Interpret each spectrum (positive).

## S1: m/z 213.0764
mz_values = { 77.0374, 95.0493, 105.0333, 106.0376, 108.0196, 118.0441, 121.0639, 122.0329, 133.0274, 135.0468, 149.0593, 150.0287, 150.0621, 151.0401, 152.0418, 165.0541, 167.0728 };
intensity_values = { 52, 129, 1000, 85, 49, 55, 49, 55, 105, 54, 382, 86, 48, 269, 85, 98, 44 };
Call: Likely formula C10H12O5 ([M+H]+, ion C10H13O5+). Confidence 0.92. Eluted at 1.0 min.
Peaks:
- 77.0374 C6H5+ (loss of C4H8O5)
- 95.0493 C6H7O+ (loss of C4H6O4)
- 105.0333 C7H5O+ (loss of C3H8O4)
- 121.0639 C8H9O+ (loss of C2H4O4)
- 133.0274 C8H5O2+ (loss of C2H8O3)
- 149.0593 C9H9O2+ (loss of CH2O2 + H2O)
- 151.0401 C8H7O3+ (loss of C2H6O2)
- 165.0541 C9H9O3+ (loss of CH4O2)

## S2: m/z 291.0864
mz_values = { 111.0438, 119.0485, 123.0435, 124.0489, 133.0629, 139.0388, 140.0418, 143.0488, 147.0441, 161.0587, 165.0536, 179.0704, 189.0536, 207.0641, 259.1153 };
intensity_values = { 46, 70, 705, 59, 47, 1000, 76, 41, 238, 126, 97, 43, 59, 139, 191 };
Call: C15H14O6, seen as [M+H]+. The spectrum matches epicatechin, Oc1cc(O)c2c(c1)OC(c1ccc(O)c(O)c1)C(O)C2 (MSI level 2). Could also be 3`,4,4`,5,7-Pentahydroxyflavan (Oc1cc(O)c2c(c1)OC(c1ccc(O)c(O)c1)CC2O). Eluted at 1.5 min.
Peaks:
- 111.0438 C6H7O2+ (loss of C9H8O4)
- 119.0485 C8H7O+ (loss of C7H8O5)
- 123.0435 C7H7O2+ (loss of C8H8O4)
- 133.0629 C9H9O+ (loss of C6H6O5)
- 139.0388 C7H7O3+ (loss of C8H8O3)
- 143.0488 C10H7O+ (loss of C5H8O5)
- 147.0441 C9H7O2+ (loss of C6H8O4)
- 161.0587 C10H9O2+ (loss of C5H6O4)
- 165.0536 C9H9O3+ (loss of C6H6O3)
- 179.0704 C10H11O3+ (loss of C5H4O3)
- 189.0536 C11H9O3+ (loss of C4H6O3)
- 207.0641 C11H11O4+ (loss of C4H4O2)

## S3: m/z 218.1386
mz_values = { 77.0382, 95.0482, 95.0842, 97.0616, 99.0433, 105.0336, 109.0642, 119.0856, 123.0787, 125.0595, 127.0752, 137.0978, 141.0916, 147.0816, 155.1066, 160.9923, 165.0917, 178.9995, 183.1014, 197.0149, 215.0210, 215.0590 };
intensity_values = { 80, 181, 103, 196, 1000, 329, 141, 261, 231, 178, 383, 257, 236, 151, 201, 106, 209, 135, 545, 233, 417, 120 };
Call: Likely formula C10H16O4 ([M+NH4]+, ion C10H20NO4+). Confidence 0.95. Eluted at 1.7 min.
Peaks:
- 77.0382 C6H5+ (loss of C4H15NO4)
- 95.0482 C6H7O+ (loss of C4H13NO3)
- 95.0842 C7H11+ (loss of C3H9NO4)
- 99.0433 C5H7O2+ (loss of C5H13NO2)
- 105.0336 C7H5O+ (loss of C3H15NO3)
- 109.0642 C7H9O+ (loss of C3H11NO3)
- 119.0856 C9H11+ (loss of CH9NO4)
- 123.0787 C8H11O+ (loss of C2H9NO3)
- 125.0595 C7H9O2+ (loss of C3H11NO2)
- 127.0752 C7H11O2+ (loss of C3H9NO2)
- 137.0978 C9H13O+ (loss of CH7NO3)
- 141.0916 C8H13O2+ (loss of C2H7NO2)
- 147.0816 C10H11O+ (loss of H9NO3)
- 155.1066 C9H15O2+ (loss of CH5NO2)
- 165.0917 C10H13O2+ (loss of 2 H2O + NH3)
- 183.1014 C10H15O3+ (loss of H2O + NH3)

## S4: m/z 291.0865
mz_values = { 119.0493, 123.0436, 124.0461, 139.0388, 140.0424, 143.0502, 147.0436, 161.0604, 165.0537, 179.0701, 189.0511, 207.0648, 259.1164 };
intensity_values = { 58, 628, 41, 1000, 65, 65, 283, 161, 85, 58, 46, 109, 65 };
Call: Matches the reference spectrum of epicatechin. Formula C15H14O6, ion [M+H]+, structure Oc1cc(O)c2c(c1)OC(c1ccc(O)c(O)c1)C(O)C2. The isomer 3`,4,4`,5,7-Pentahydroxyflavan (Oc1cc(O)c2c(c1)OC(c1ccc(O)c(O)c1)CC2O) fits about as well. Eluted at 1.6 min.
Peaks:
- 119.0493 C8H7O+ (loss of C7H8O5)
- 123.0436 C7H7O2+ (loss of C8H8O4)
- 139.0388 C7H7O3+ (loss of C8H8O3)
- 143.0502 C10H7O+ (loss of C5H8O5)
- 147.0436 C9H7O2+ (loss of C6H8O4)
- 161.0604 C10H9O2+ (loss of C5H6O4)
- 165.0537 C9H9O3+ (loss of C6H6O3)
- 179.0701 C10H11O3+ (loss of C5H4O3)
- 207.0648 C11H11O4+ (loss of C4H4O2)

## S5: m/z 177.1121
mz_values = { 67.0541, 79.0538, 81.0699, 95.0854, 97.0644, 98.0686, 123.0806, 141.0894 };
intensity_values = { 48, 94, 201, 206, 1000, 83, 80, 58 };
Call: Likely formula C8H16O4 ([M+H]+, ion C8H17O4+). Confidence 0.97. Eluted at 0.7 min.
Peaks:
- 67.0541 C5H7+ (loss of C3H10O4)
- 79.0538 C6H7+ (loss of C2H10O4)
- 81.0699 C6H9+ (loss of C2H8O4)
- 95.0854 C7H11+ (loss of CH6O4)
- 97.0644 C6H9O+ (loss of C2H8O3)
- 123.0806 C8H11O+ (loss of 3 H2O)
- 141.0894 C8H13O2+ (loss of 2 H2O)
Structure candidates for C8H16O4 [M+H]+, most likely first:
- 0.14 CC(O)C1(O)CCC(O)OC1C (in silico)
- 0.10 2,4,6-trimethyloxane-3,4,5-triol, CC1OC(C)C(O)C(C)(O)C1O
- 0.76 other

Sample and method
Organism: Homo sapiens
Acquired on: maXis
Preparation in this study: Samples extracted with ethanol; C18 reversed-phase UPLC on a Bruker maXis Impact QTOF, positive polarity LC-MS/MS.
Clinical group: healthy late preterm infant
Method: C18 RP-UPLC maXis Impact positive mode
Material: oral cavity swab
Tags: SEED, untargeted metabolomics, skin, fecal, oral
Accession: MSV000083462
